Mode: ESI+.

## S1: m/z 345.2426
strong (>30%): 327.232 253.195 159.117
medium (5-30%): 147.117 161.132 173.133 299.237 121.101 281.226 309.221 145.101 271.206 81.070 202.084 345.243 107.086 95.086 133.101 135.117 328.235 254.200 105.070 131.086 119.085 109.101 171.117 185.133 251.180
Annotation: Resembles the [M+H-H2O]+ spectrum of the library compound (CC1(C(=O)O)CCCC2(C)C1CCC13CC(CCC21)C1(CO)OC31, m/z 317.2111); the precursor differs by +C2H4. 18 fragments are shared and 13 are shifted. Ion formula C22H33O3+. The formula is firmer than the structure. RT = 4.0 min.
Assigned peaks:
- 81.070 C6H9+
- 95.086 C7H11+
- 105.070 C8H9+
- 107.086 C8H11+
- 109.101 C8H13+
- 119.085 C9H11+
- 121.101 C9H13+
- 131.086 C10H11+
- 133.101 C10H13+
- 135.117 C10H15+
- 145.101 C11H13+
- 147.117 C11H15+
- 159.117 C12H15+
- 161.132 C12H17+
- 171.117 C13H15+
- 173.133 C13H17+
- 185.133 C14H17+
- 253.195 C19H25+ (C3H8O3 lost)
- 271.206 C19H27O+ (C3H6O2 lost)
- 281.226 C21H29+ (CH2O2 + H2O lost)
- 299.237 C21H31O+ (CH2O2 lost)
- 309.221 C22H29O+ (2 H2O lost)
- 327.232 C22H31O2+ (H2O lost)
- 345.243 C22H33O3+ (precursor)

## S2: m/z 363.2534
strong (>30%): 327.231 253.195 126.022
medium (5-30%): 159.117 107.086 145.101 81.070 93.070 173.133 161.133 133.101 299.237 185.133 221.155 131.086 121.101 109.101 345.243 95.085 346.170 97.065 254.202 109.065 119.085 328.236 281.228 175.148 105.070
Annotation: Composition C22H35O4+; not identified further. Likely class: Steroids and steroid derivatives. RT = 4.0 min.
Assigned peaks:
- 81.070 C6H9+
- 93.070 C7H9+
- 95.085 C7H11+
- 97.065 C6H9O+
- 105.070 C8H9+
- 107.086 C8H11+
- 109.065 C7H9O+
- 109.101 C8H13+
- 119.085 C9H11+
- 121.101 C9H13+
- 131.086 C10H11+
- 133.101 C10H13+
- 145.101 C11H13+
- 159.117 C12H15+
- 161.133 C12H17+
- 173.133 C13H17+
- 175.148 C13H19+
- 185.133 C14H17+
- 253.195 C19H25+
- 299.237 C21H31O+ (CH2O2 + H2O lost)
- 327.231 C22H31O2+ (2 H2O lost)
- 345.243 C22H33O3+ (H2O lost)

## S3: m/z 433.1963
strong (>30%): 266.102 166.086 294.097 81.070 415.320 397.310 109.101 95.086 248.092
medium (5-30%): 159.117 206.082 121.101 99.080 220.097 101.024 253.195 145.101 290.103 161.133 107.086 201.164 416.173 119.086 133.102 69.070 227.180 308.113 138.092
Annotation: Composition C22H29N2O7+; not identified further. RT = 4.0 min.
Assigned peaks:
- 69.070 C5H9+
- 81.070 C6H9+
- 95.086 C7H11+
- 99.080 C6H11O+
- 101.024 C4H5O3+
- 107.086 C8H11+
- 109.101 C8H13+
- 119.086 C9H11+
- 121.101 C9H13+
- 133.102 C10H13+
- 138.092 C8H12NO+
- 145.101 C11H13+
- 159.117 C12H15+
- 161.133 C12H17+
- 166.086 C9H12NO2+
- 201.164 C15H21+
- 206.082 C11H12NO3+
- 220.097 C12H14NO3+
- 227.180 C17H23+
- 248.092 C13H14NO4+
- 253.195 C19H25+
- 266.102 C13H16NO5+
- 290.103 C15H16NO5+
- 294.097 C14H16NO6+
- 308.113 C15H18NO6+
- 416.173 C22H26NO7+ (NH3 lost)

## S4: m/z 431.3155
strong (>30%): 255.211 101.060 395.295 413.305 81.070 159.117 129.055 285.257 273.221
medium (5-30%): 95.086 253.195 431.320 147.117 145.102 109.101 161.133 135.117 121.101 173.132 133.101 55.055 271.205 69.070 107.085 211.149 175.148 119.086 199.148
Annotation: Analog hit: Tigogenin | CC1CCC2(OC1)OC1CC3C4CCC5CC(O)CCC5(C)C4CCC3(C)C1C2C | [M+H-H2O]+ | delta +31.9898 | +O2. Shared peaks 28, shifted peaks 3. Ion formula C27H43O4+. The formula is firmer than the structure. RT = 4.1 min.
Assigned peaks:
- 55.055 C4H7+
- 69.070 C5H9+
- 81.070 C6H9+
- 95.086 C7H11+
- 101.060 C5H9O2+
- 107.085 C8H11+
- 109.101 C8H13+
- 119.086 C9H11+
- 121.101 C9H13+
- 129.055 C6H9O3+
- 133.101 C10H13+
- 135.117 C10H15+
- 145.102 C11H13+
- 147.117 C11H15+
- 159.117 C12H15+
- 161.133 C12H17+
- 173.132 C13H17+
- 175.148 C13H19+
- 199.148 C15H19+
- 255.211 C19H27+
- 285.257 C21H33+
- 413.305 C27H41O3+ (H2O lost)
- 431.320 C27H43O4+ (precursor)

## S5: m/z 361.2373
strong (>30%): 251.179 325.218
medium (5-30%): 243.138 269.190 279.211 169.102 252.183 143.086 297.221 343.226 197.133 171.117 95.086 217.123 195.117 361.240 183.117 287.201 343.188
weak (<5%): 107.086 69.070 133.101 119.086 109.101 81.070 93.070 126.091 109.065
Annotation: Composition C22H33O4+; not identified further. RT = 4.1 min.
Assigned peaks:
- 69.070 C5H9+
- 95.086 C7H11+
- 107.086 C8H11+
- 109.101 C8H13+
- 119.086 C9H11+
- 133.101 C10H13+
- 143.086 C11H11+
- 169.102 C13H13+
- 171.117 C13H15+
- 183.117 C14H15+
- 195.117 C15H15+
- 197.133 C15H17+
- 217.123 C14H17O2+
- 243.138 C16H19O2+
- 251.179 C19H23+
- 269.190 C19H25O+ (C3H8O3 lost)
- 279.211 C21H27+ (CH6O4 lost)
- 287.201 C19H27O2+ (C3H6O2 lost)
- 297.221 C21H29O+ (CH2O2 + H2O lost)
- 325.218 C22H29O2+ (2 H2O lost)
- 343.226 C22H31O3+ (H2O lost)
- 361.240 C22H33O4+ (precursor)

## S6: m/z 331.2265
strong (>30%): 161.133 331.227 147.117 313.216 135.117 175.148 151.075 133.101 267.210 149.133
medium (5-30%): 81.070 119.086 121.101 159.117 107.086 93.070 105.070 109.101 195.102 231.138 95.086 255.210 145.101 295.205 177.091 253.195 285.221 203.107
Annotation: Level 3: related to the [M+H-H2O]+ ion of a known compound, CC(CC(=O)O)C1CCC2C3CC(O)C4CC(O)CCC4(C)C3CCC12C, with -C2H6 (-30.0470 Da). (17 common, 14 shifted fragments) Ion formula C21H31O3+. The formula is firmer than the structure. RT = 4.2 min.
Assigned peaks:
- 95.086 C7H11+
- 105.070 C8H9+
- 107.086 C8H11+
- 109.101 C8H13+
- 119.086 C9H11+
- 121.101 C9H13+
- 133.101 C10H13+
- 135.117 C10H15+
- 145.101 C11H13+
- 147.117 C11H15+
- 149.133 C11H17+
- 151.075 C9H11O2+
- 159.117 C12H15+
- 161.133 C12H17+
- 175.148 C13H19+
- 177.091 C11H13O2+
- 203.107 C13H15O2+
- 231.138 C15H19O2+
- 253.195 C19H25+ (C2H6O3 lost)
- 295.205 C21H27O+ (2 H2O lost)
- 313.216 C21H29O2+ (H2O lost)
- 331.227 C21H31O3+ (precursor)

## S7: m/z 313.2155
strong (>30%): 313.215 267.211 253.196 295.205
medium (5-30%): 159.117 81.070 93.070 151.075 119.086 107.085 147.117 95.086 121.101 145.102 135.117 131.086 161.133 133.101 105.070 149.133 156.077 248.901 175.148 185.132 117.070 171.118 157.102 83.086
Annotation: Composition C21H29O2+; not identified further. Co-elutes with S6, which gives this ion as a fragment: possibly formed in the source. RT = 4.2 min.
Assigned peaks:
- 81.070 C6H9+
- 83.086 C6H11+
- 93.070 C7H9+
- 95.086 C7H11+
- 105.070 C8H9+
- 107.085 C8H11+
- 117.070 C9H9+
- 119.086 C9H11+
- 121.101 C9H13+
- 131.086 C10H11+
- 133.101 C10H13+
- 135.117 C10H15+
- 145.102 C11H13+
- 147.117 C11H15+
- 149.133 C11H17+
- 151.075 C9H11O2+
- 157.102 C12H13+
- 159.117 C12H15+
- 161.133 C12H17+
- 171.118 C13H15+
- 175.148 C13H19+
- 185.132 C14H17+
- 253.196 C19H25+ (C2H4O2 lost)
- 267.211 C20H27+ (CH2O2 lost)
- 295.205 C21H27O+ (H2O lost)
- 313.215 C21H29O2+ (precursor)

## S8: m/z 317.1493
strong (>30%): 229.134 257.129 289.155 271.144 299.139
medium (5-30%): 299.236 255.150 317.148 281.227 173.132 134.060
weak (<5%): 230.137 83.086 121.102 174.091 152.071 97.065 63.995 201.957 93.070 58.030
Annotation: Likely formula C17H20N2O4 ([M+H]+, ion C17H21N2O4+). Likely class: Tetrapyrroles and derivatives. RT = 4.2 min.
Candidates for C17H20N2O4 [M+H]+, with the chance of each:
- CCC1=C(C)C(=O)NC1=Cc1[nH]c(C=O)c(CCC(=O)O)c1C (in silico) (0.11)
- CCC1=C(C)C(=Cc2[nH]c(C=O)c(CCC(=O)O)c2C)NC1=O (in silico) (0.05)
- other (0.84)
Assigned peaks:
- 83.086 C6H11+
- 121.102 C9H13+
- 134.060 C8H8NO+
- 152.071 C8H10NO2+
- 173.132 C13H17+
- 174.091 C11H12NO+
- 229.134 C14H17N2O+ (C3H4O3 lost)
- 255.150 C16H19N2O+ (CH2O3 lost)
- 257.129 C15H17N2O2+ (C2H4O2 lost)
- 271.144 C16H19N2O2+ (CH2O2 lost)
- 289.155 C16H21N2O3+ (CO lost)
- 299.139 C17H19N2O3+ (H2O lost)
- 317.148 C17H21N2O4+ (precursor)

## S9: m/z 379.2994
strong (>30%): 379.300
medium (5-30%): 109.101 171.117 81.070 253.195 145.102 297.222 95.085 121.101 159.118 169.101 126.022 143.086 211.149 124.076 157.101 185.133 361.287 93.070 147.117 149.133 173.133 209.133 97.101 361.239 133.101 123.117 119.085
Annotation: Composition C27H39O+; not identified further. Likely class: Steroids and steroid derivatives. RT = 4.3 min.
Assigned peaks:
- 81.070 C6H9+
- 93.070 C7H9+
- 95.085 C7H11+
- 97.101 C7H13+
- 109.101 C8H13+
- 119.085 C9H11+
- 121.101 C9H13+
- 123.117 C9H15+
- 133.101 C10H13+
- 143.086 C11H11+
- 145.102 C11H13+
- 147.117 C11H15+
- 149.133 C11H17+
- 157.101 C12H13+
- 159.118 C12H15+
- 169.101 C13H13+
- 171.117 C13H15+
- 173.133 C13H17+
- 185.133 C14H17+
- 209.133 C16H17+
- 211.149 C16H19+
- 253.195 C19H25+
- 297.222 C21H29O+ (C6H10 lost)
- 361.287 C27H37+ (H2O lost)
- 379.300 C27H39O+ (precursor)

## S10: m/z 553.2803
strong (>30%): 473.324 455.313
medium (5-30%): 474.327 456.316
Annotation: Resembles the [M+Na]+ spectrum of a known compound (CC(CCCC(C)(O)COS(=O)(=O)O)C1CCC2C3C(O)CC4CC(O)CCC4(C)C3CC(O)C12C, m/z 555.2962); the precursor differs by -H2. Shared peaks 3, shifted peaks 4. That gives C27H46O8S ([M+Na]+). Likely change: two fewer hydrogens (one more ring or double bond). RT = 4.3 min.
Assigned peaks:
- 455.313 C27H44NaO4+ (H2O4S lost)
- 473.324 C27H46NaO5+ (SO3 lost)

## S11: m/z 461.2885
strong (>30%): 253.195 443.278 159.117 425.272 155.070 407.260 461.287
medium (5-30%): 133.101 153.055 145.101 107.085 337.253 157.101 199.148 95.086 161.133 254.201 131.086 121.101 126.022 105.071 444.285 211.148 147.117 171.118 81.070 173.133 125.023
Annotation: Composition C27H41O6+; not identified further. Likely class: Steroids and steroid derivatives. RT = 4.4 min.
Assigned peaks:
- 81.070 C6H9+
- 95.086 C7H11+
- 105.071 C8H9+
- 107.085 C8H11+
- 121.101 C9H13+
- 125.023 C6H5O3+
- 131.086 C10H11+
- 133.101 C10H13+
- 145.101 C11H13+
- 147.117 C11H15+
- 153.055 C8H9O3+
- 155.070 C8H11O3+
- 157.101 C12H13+
- 159.117 C12H15+
- 161.133 C12H17+
- 171.118 C13H15+
- 173.133 C13H17+
- 199.148 C15H19+
- 211.148 C16H19+
- 253.195 C19H25+
- 337.253 C24H33O+
- 407.260 C27H35O3+ (3 H2O lost)
- 443.278 C27H39O5+ (H2O lost)
- 461.287 C27H41O6+ (precursor)

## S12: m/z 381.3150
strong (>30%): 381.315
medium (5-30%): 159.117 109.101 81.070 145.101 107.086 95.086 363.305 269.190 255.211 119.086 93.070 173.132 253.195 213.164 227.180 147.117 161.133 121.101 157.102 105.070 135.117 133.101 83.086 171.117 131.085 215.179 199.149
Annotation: Composition C27H41O+; not identified further. Likely class: Steroids and steroid derivatives. Possibly formed in the source. RT = 4.4 min.
Assigned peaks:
- 81.070 C6H9+
- 83.086 C6H11+
- 93.070 C7H9+
- 95.086 C7H11+
- 105.070 C8H9+
- 107.086 C8H11+
- 109.101 C8H13+
- 119.086 C9H11+
- 121.101 C9H13+
- 131.085 C10H11+
- 133.101 C10H13+
- 135.117 C10H15+
- 145.101 C11H13+
- 147.117 C11H15+
- 157.102 C12H13+
- 159.117 C12H15+
- 161.133 C12H17+
- 171.117 C13H15+
- 173.132 C13H17+
- 199.149 C15H19+
- 213.164 C16H21+
- 215.179 C16H23+
- 227.180 C17H23+
- 253.195 C19H25+
- 255.211 C19H27+
- 269.190 C19H25O+
- 363.305 C27H39+ (H2O lost)
- 381.315 C27H41O+ (precursor)

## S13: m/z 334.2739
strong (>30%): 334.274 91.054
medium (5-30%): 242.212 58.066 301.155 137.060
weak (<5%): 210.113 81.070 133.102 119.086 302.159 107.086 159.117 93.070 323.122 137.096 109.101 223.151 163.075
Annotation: Likely formula C21H36NO2 ([M]+, ion C21H36NO2+). Likely class: Benzene and substituted derivatives. RT = 4.4 min.
Candidates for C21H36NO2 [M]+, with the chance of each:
- C[N+](C)(CCCCCCCCCCCC(=O)O)Cc1ccccc1 (in silico) (0.22)
- other (0.78)
Assigned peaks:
- 58.066 C3H8N+
- 81.070 C6H9+
- 91.054 C7H7+
- 93.070 C7H9+
- 107.086 C8H11+
- 119.086 C9H11+
- 133.102 C10H13+
- 137.060 C8H9O2+
- 159.117 C12H15+
- 242.212 C14H28NO2+ (C7H8 lost)
- 334.274 C21H36NO2+ (precursor)

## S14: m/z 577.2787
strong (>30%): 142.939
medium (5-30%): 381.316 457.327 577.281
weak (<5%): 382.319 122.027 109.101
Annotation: No annotation. RT = 4.4 min

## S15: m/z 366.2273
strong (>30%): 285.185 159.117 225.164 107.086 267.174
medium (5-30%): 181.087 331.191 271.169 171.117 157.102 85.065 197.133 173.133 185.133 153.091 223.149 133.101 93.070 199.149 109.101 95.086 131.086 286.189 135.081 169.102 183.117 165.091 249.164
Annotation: Likely formula C20H28O5 ([M+NH4]+, ion C20H32NO5+). RT = 4.5 min.
Assigned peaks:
- 85.065 C5H9O+
- 93.070 C7H9+
- 95.086 C7H11+
- 107.086 C8H11+
- 109.101 C8H13+
- 131.086 C10H11+
- 133.101 C10H13+
- 135.081 C9H11O+
- 153.091 C9H13O2+
- 157.102 C12H13+
- 159.117 C12H15+
- 165.091 C10H13O2+
- 169.102 C13H13+
- 171.117 C13H15+
- 173.133 C13H17+
- 181.087 C10H13O3+
- 183.117 C14H15+
- 185.133 C14H17+
- 197.133 C15H17+
- 199.149 C15H19+
- 223.149 C17H19+
- 225.164 C17H21+
- 249.164 C19H21+
- 267.174 C19H23O+ (CH9NO4 lost)
- 271.169 C18H23O2+ (C2H9NO3 lost)
- 285.185 C19H25O2+ (CH7NO3 lost)
- 331.191 C20H27O4+ (H2O + NH3 lost)

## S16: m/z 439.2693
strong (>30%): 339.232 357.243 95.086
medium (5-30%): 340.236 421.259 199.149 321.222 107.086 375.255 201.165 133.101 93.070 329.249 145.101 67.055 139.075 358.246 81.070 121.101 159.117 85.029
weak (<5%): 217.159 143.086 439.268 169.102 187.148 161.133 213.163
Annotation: Composition C24H39O7+; not identified further. RT = 4.5 min.
Assigned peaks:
- 67.055 C5H7+
- 81.070 C6H9+
- 85.029 C4H5O2+
- 93.070 C7H9+
- 95.086 C7H11+
- 107.086 C8H11+
- 121.101 C9H13+
- 133.101 C10H13+
- 139.075 C8H11O2+
- 143.086 C11H11+
- 145.101 C11H13+
- 159.117 C12H15+
- 161.133 C12H17+
- 169.102 C13H13+
- 187.148 C14H19+
- 199.149 C15H19+
- 201.165 C15H21+
- 217.159 C15H21O+
- 321.222 C23H29O+
- 329.249 C22H33O2+
- 339.232 C23H31O2+
- 357.243 C23H33O3+ (CH6O4 lost)
- 375.255 C23H35O4+ (CH2O2 + H2O lost)
- 421.259 C24H37O6+ (H2O lost)
- 439.268 C24H39O7+ (precursor)

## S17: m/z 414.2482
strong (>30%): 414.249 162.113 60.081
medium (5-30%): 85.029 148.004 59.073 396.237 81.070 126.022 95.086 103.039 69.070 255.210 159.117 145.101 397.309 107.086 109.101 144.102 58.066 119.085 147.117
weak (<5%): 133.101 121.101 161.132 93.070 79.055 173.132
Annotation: Likely formula C21H35NO7 ([M+H]+, ion C21H36NO7+). RT = 4.5 min.
Assigned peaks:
- 58.066 C3H8N+
- 60.081 C3H10N+
- 69.070 C5H9+
- 79.055 C6H7+
- 81.070 C6H9+
- 85.029 C4H5O2+
- 93.070 C7H9+
- 95.086 C7H11+
- 103.039 C4H7O3+
- 107.086 C8H11+
- 109.101 C8H13+
- 119.085 C9H11+
- 121.101 C9H13+
- 133.101 C10H13+
- 144.102 C7H14NO2+
- 145.101 C11H13+
- 147.117 C11H15+
- 159.117 C12H15+
- 161.132 C12H17+
- 162.113 C7H16NO3+
- 173.132 C13H17+
- 255.210 C19H27+
- 396.237 C21H34NO6+ (H2O lost)
- 414.249 C21H36NO7+ (precursor)

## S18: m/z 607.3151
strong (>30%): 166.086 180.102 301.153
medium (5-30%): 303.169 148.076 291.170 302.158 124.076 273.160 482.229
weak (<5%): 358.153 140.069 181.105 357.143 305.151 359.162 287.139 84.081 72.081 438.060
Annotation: Likely formula C33H42N4O7 ([M+H]+, ion C33H43N4O7+). Likely class: Tetrapyrroles and derivatives. RT = 4.5 min.
Assigned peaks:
- 124.076 C7H10NO+
- 148.076 C9H10NO+
- 166.086 C9H12NO2+
- 180.102 C10H14NO2+
- 273.160 C16H21N2O2+
- 291.170 C16H23N2O3+
- 301.153 C14H23NO6+•
- 482.229 C26H32N3O6+

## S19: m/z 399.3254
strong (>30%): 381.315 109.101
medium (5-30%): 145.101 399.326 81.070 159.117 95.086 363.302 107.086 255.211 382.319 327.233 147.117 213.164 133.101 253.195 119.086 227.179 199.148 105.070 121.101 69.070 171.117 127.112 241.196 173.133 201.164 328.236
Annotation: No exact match. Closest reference: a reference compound, CC(C)CCCC(C)C1CCC2C3CC4OC45CC(O)CCC5(C)C3CCC12C ([M+H]+ 403.3571), shifted by -4.0313 (-H4). 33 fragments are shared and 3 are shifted. Formula C27H42O2, [M+H]+. Suggests four fewer hydrogens (two more double bonds or rings). The scaffold is a hypothesis. RT = 4.5 min.
Assigned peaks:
- 69.070 C5H9+
- 81.070 C6H9+
- 95.086 C7H11+
- 105.070 C8H9+
- 107.086 C8H11+
- 109.101 C8H13+
- 119.086 C9H11+
- 121.101 C9H13+
- 133.101 C10H13+
- 145.101 C11H13+
- 147.117 C11H15+
- 159.117 C12H15+
- 171.117 C13H15+
- 173.133 C13H17+
- 199.148 C15H19+
- 201.164 C15H21+
- 213.164 C16H21+
- 227.179 C17H23+
- 241.196 C18H25+
- 255.211 C19H27+
- 381.315 C27H41O+ (H2O lost)
- 399.326 C27H43O2+ (precursor)

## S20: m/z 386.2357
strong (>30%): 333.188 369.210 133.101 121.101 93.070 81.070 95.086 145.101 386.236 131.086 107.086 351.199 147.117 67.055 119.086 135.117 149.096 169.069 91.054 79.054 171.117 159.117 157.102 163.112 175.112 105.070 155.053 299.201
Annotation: Composition C20H36NO4S+; not identified further. RT = 4.5 min.
Assigned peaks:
- 67.055 C5H7+
- 79.054 C6H7+
- 81.070 C6H9+
- 91.054 C7H7+
- 93.070 C7H9+
- 95.086 C7H11+
- 105.070 C8H9+
- 107.086 C8H11+
- 119.086 C9H11+
- 121.101 C9H13+
- 131.086 C10H11+
- 133.101 C10H13+
- 135.117 C10H15+
- 145.101 C11H13+
- 147.117 C11H15+
- 149.096 C10H13O+
- 155.053 C8H11OS+
- 157.102 C12H13+
- 159.117 C12H15+
- 163.112 C11H15O+
- 169.069 C9H13OS+
- 171.117 C13H15+
- 175.112 C12H15O+
- 299.201 C20H27O2+ (H9NO2S lost)
- 333.188 C20H29O2S+ (2 H2O + NH3 lost)
- 351.199 C20H31O3S+ (H2O + NH3 lost)
- 369.210 C20H33O4S+ (NH3 lost)
- 386.236 C20H36NO4S+ (precursor)

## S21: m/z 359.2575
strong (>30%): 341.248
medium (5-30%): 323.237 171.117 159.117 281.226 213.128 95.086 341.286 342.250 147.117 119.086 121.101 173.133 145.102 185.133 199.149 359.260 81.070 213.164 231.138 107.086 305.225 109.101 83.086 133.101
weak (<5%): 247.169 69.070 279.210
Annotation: Composition C23H35O3+; not identified further. Likely class: Steroids and steroid derivatives. RT = 4.5 min.
Assigned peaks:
- 69.070 C5H9+
- 81.070 C6H9+
- 83.086 C6H11+
- 95.086 C7H11+
- 107.086 C8H11+
- 109.101 C8H13+
- 119.086 C9H11+
- 121.101 C9H13+
- 133.101 C10H13+
- 145.102 C11H13+
- 147.117 C11H15+
- 159.117 C12H15+
- 171.117 C13H15+
- 173.133 C13H17+
- 185.133 C14H17+
- 199.149 C15H19+
- 213.128 C15H17O+
- 213.164 C16H21+
- 231.138 C15H19O2+
- 247.169 C16H23O2+
- 279.210 C21H27+ (C2H8O3 lost)
- 281.226 C21H29+ (C2H6O3 lost)
- 323.237 C23H31O+ (2 H2O lost)
- 341.248 C23H33O2+ (H2O lost)
- 359.260 C23H35O3+ (precursor)

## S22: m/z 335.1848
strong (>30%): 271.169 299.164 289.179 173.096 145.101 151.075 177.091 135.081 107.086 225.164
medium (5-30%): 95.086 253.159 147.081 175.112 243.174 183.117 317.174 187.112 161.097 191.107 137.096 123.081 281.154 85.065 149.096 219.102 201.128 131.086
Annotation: Tentative composition C19H27O5+. RT = 4.6 min.
Assigned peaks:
- 85.065 C5H9O+
- 95.086 C7H11+
- 107.086 C8H11+
- 123.081 C8H11O+
- 131.086 C10H11+
- 135.081 C9H11O+
- 137.096 C9H13O+
- 145.101 C11H13+
- 147.081 C10H11O+
- 149.096 C10H13O+
- 151.075 C9H11O2+
- 161.097 C11H13O+
- 173.096 C12H13O+
- 175.112 C12H15O+
- 177.091 C11H13O2+
- 183.117 C14H15+
- 187.112 C13H15O+
- 191.107 C12H15O2+
- 201.128 C14H17O+
- 219.102 C13H15O3+
- 225.164 C17H21+
- 243.174 C17H23O+ (C2H4O4 lost)
- 253.159 C18H21O+ (CH6O4 lost)
- 271.169 C18H23O2+ (CH2O2 + H2O lost)
- 281.154 C19H21O2+ (3 H2O lost)
- 289.179 C18H25O3+ (CH2O2 lost)
- 299.164 C19H23O3+ (2 H2O lost)
- 317.174 C19H25O4+ (H2O lost)
